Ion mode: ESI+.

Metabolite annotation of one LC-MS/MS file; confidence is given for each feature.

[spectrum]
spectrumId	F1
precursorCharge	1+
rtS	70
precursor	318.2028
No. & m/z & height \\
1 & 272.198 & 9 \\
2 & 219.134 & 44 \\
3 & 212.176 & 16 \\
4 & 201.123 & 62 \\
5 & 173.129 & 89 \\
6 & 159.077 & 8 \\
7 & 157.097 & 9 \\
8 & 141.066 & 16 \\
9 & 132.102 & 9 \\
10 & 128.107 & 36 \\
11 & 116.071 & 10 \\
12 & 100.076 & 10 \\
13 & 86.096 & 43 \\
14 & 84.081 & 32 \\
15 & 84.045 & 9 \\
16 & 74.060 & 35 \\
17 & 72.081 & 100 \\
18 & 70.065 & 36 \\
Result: Likely formula C14H27N3O5 ([M+H]+, ion C14H28N3O5+). Estimated probability 0.97.
Structure candidates for C14H27N3O5 [M+H]+, most likely first: 49% Val-Thr-Val, CC(C)C(N)C(=O)NC(C(=O)NC(C(=O)O)C(C)C)C(C)O; 51% something else
Peaks: 70.065 = C4H8N+; 72.081 = C4H10N+; 74.060 = C3H8NO+; 84.045 = C4H6NO+; 84.081 = C5H10N+; 86.096 = C5H12N+; 100.076 = C5H10NO+; 116.071 = C5H10NO2+; 128.107 = C7H14NO+ loss of C7H14N2O4; 132.102 = C6H14NO2+ loss of C8H14N2O3; 141.066 = C6H9N2O2+ loss of C8H19NO3; 157.097 = C7H13N2O2+ loss of C7H15NO3; 159.077 = C6H11N2O3+ loss of C8H17NO2; 173.129 = C8H17N2O2+ loss of C6H11NO3; 201.123 = C9H17N2O3+ loss of C5H11NO2; 212.176 = C11H22N3O+ loss of C3H6O4; 219.134 = C9H19N2O4+ loss of C5H9NO; 272.198 = C13H26N3O3+ loss of CH2O2

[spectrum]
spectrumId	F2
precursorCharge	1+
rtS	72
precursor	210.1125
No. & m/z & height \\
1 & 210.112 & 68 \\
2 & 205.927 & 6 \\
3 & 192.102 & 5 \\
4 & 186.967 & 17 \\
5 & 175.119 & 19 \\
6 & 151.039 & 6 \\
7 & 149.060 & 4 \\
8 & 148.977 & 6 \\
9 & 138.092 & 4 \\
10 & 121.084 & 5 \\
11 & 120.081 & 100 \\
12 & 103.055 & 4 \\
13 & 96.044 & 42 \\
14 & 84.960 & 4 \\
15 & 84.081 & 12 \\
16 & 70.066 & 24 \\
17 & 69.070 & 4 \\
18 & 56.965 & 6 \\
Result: The ion is C11H16NO3+. Estimated probability 0.98.
Peaks: 70.066 = C4H8N+ loss of C7H8O3; 84.081 = C5H10N+ loss of C6H6O3; 96.044 = C5H6NO+ loss of C6H10O2; 120.081 = C8H10N+ loss of C3H6O3; 149.060 = C9H9O2+ loss of C2H7NO; 151.039 = C8H7O3+ loss of C3H9N; 192.102 = C11H14NO2+ loss of H2O; 210.112 = precursor

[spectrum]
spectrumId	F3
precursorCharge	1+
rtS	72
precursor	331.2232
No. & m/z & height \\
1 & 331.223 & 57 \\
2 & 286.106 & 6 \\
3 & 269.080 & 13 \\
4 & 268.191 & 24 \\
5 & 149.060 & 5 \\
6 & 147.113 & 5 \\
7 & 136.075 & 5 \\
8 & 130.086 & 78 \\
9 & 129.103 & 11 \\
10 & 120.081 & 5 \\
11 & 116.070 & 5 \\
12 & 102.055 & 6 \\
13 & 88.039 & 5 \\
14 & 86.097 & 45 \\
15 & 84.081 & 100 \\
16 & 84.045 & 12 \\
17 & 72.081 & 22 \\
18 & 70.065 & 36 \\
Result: Likely formula C16H30N2O5 ([M+H]+, ion C16H31N2O5+). Estimated probability 0.71.
Peaks: 70.065 = C4H8N+; 72.081 = C4H10N+; 84.045 = C4H6NO+; 84.081 = C5H10N+; 86.097 = C5H12N+; 88.039 = C3H6NO2+; 102.055 = C4H8NO2+; 116.070 = C5H10NO2+; 120.081 = C8H10N+; 129.103 = C6H13N2O+; 130.086 = C6H12NO2+; 136.075 = C8H10NO+ loss of C8H21NO4; 147.113 = C6H15N2O2+ loss of C10H16O3; 149.060 = C9H9O2+ loss of C7H22N2O3; 268.191 = C15H26NO3+ loss of CH5NO2; 331.223 = precursor

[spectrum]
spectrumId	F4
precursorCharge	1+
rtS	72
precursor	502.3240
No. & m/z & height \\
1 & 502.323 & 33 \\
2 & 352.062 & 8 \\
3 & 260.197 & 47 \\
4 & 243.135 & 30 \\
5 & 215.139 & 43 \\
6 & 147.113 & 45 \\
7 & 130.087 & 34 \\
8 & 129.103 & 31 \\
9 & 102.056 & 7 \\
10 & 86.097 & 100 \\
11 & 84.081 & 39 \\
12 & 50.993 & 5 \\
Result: Likely formula C23H43N5O7 ([M+H]+, ion C23H44N5O7+). Class: Polypeptides. Estimated probability 1.00.
Peaks: 84.081 = C5H10N+; 86.097 = C5H12N+; 102.056 = C4H8NO2+; 129.103 = C6H13N2O+; 130.087 = C6H12NO2+; 147.113 = C6H15N2O2+; 215.139 = C10H19N2O3+; 243.135 = C11H19N2O4+; 260.197 = C12H26N3O3+; 502.323 = precursor

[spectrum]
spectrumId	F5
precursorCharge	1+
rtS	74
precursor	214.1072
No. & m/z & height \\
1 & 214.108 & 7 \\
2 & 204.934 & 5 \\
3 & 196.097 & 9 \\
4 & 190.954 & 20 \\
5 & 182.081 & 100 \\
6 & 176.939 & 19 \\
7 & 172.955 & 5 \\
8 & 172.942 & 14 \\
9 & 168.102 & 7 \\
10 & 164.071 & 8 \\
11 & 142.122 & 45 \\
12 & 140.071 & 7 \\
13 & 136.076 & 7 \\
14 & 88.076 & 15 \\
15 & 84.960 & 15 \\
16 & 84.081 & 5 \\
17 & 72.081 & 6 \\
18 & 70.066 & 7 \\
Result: Likely formula C10H15NO4 ([M+H]+, ion C10H16NO4+). Estimated probability 0.94.
Peaks: 70.066 = C4H8N+ loss of C6H8O4; 72.081 = C4H10N+ loss of C6H6O4; 84.081 = C5H10N+ loss of C5H6O4; 88.076 = C4H10NO+ loss of C6H6O3; 136.076 = C8H10NO+ loss of C2H6O3; 140.071 = C7H10NO2+ loss of C3H6O2; 142.122 = C8H16NO+ loss of C2O3; 164.071 = C9H10NO2+ loss of CH6O2; 168.102 = C9H14NO2+ loss of CH2O2; 182.081 = C9H12NO3+ loss of CH4O; 196.097 = C10H14NO3+ loss of H2O; 214.108 = precursor
